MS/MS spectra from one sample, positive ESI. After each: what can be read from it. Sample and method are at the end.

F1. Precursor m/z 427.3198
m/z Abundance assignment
67.055 86 C5H7+
69.070 144 C5H9+
81.070 117 C6H9+
83.086 39
93.070 74 C7H9+
95.086 164 C7H11+
105.070 72 C8H9+
107.086 121 C8H11+
109.064 35
109.101 1000 C8H13+
119.086 91 C9H11+
121.101 70
123.080 36
123.117 80
131.086 46
133.101 83
135.080 34
135.117 47
145.101 68
147.117 75
151.112 51 C10H15O+
157.101 45 C12H13+
159.117 60
161.132 45
171.116 43 C13H15+
173.133 43 C13H17+
187.148 40
197.132 40
201.163 37
209.133 41 C16H17+
261.147 45
269.188 43
301.180 84 C19H25O3+
319.191 40
391.262 72
409.270 148
-> Composition C28H43O3+; not identified further. RT 231 s.

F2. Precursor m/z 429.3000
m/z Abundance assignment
67.055 204 C5H7+
69.070 352 C5H9+
71.050 181 C4H7O+
81.070 467 C6H9+
83.086 187 C6H11+
84.044 212
93.070 371 C7H9+
95.086 641 C7H11+
105.070 280 C8H9+
107.086 770 C8H11+
109.101 1000 C8H13+
119.085 287 C9H11+
121.101 338
123.081 185 C8H11O+
123.117 291
125.096 697 C8H13O+
127.112 303 C8H15O+
131.086 199
133.101 341
135.117 280
145.101 305
147.117 256
149.096 180 C10H13O+
151.112 228 C10H15O+
157.101 197 C12H13+
159.117 318
161.096 260 C11H13O+
161.133 195
173.096 204 C12H13O+
173.132 203 C13H17+
175.112 186 C12H15O+
185.132 187 C14H17+
287.201 438 C19H27O2+
393.281 345
411.290 465 C27H39O3+ (H2O lost)
429.300 492 C27H41O4+ precursor
-> Composition C27H41O4+; not identified further. RT 236 s.

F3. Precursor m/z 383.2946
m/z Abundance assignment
69.070 121 C5H9+
81.070 232 C6H9+
93.070 213 C7H9+
95.086 344 C7H11+
105.070 131 C8H9+
107.086 237 C8H11+
109.065 122 C7H9O+
109.101 310 C8H13+
111.080 412 C7H11O+
113.096 454 C7H13O+
119.086 136 C9H11+
121.101 206
123.080 113 C8H11O+
133.101 182
135.081 94 C9H11O+
135.117 175
145.101 148
147.117 141
157.101 133 C12H13+
159.117 195
161.096 110 C11H13O+
161.133 95
169.101 98 C13H13+
171.117 124 C13H15+
173.133 142 C13H17+
175.112 140 C12H15O+
185.133 116 C14H17+
187.148 104 C14H19+
197.133 117 C15H17+
211.148 173 C16H19+
270.198 303 C19H26O+•
347.233 183
347.273 178 C26H35+ (2 H2O lost)
365.244 166
365.283 630 C26H37O+ (H2O lost)
383.293 1000 C26H39O2+ precursor
-> Composition C26H39O2+; not identified further. Likely class: Steroids and steroid derivatives. RT 234 s.

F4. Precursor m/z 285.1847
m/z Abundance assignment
67.055 53 C5H7+
81.070 146 C6H9+
85.065 60 C5H9O+
91.054 57 C7H7+
93.070 124 C7H9+
95.086 139 C7H11+
97.065 67 C6H9O+
105.070 120 C8H9+
107.085 132 C8H11+
109.101 66 C8H13+
119.085 71 C9H11+
121.101 98
131.085 94
133.101 544
139.112 52 C9H15O+
143.086 73 C11H11+
145.101 113
147.117 89
157.101 96 C12H13+
159.117 58
161.096 106 C11H13O+
171.117 56 C13H15+
173.096 81 C12H13O+
173.132 66 C13H17+
175.111 58 C12H15O+
183.117 82 C14H15+
185.132 59 C14H17+
197.132 70 C15H17+ (C4H8O2 lost)
199.148 51 C15H19+ (C4H6O2 lost)
209.132 50 C16H17+ (C3H8O2 lost)
225.128 64 C16H17O+ (C3H8O lost)
239.180 173 C18H23+ (CH2O2 lost)
249.163 96 C19H21+ (2 H2O lost)
249.185 101
267.174 390 C19H23O+ (H2O lost)
285.185 1000 C19H25O2+ precursor
-> Composition C19H25O2+; not identified further. RT 232 s.

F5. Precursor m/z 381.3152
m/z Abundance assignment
69.070 221 C5H9+
81.070 209 C6H9+
93.070 130 C7H9+
95.086 342 C7H11+
105.070 94 C8H9+
107.086 149 C8H11+
109.101 281 C8H13+
113.096 93 C7H13O+
119.085 114 C9H11+
121.101 151
123.117 110
133.101 159
135.117 112
145.101 142
147.117 138
157.101 132 C12H13+
159.117 183
171.117 100 C13H15+
173.096 111 C12H13O+
173.132 93 C13H17+
175.112 88 C12H15O+
185.133 114 C14H17+
197.132 114 C15H17+
199.148 86 C15H19+
209.132 171 C16H17+
211.148 152 C16H19+
251.180 87 C19H23+
252.187 120 C19H24+•
253.195 191 C19H25+
268.182 210 C19H24O+•
269.189 187 C19H25O+
270.198 515 C19H26O+•
271.206 176 C19H27O+
363.266 106
363.305 237 C27H39+ (H2O lost)
381.316 1000 C27H41O+ precursor
-> Composition C27H41O+; not identified further. Likely class: Steroids and steroid derivatives. RT 236 s.

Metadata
Source given for the study: environmental samples
Instrument: Q Exactive
Preparation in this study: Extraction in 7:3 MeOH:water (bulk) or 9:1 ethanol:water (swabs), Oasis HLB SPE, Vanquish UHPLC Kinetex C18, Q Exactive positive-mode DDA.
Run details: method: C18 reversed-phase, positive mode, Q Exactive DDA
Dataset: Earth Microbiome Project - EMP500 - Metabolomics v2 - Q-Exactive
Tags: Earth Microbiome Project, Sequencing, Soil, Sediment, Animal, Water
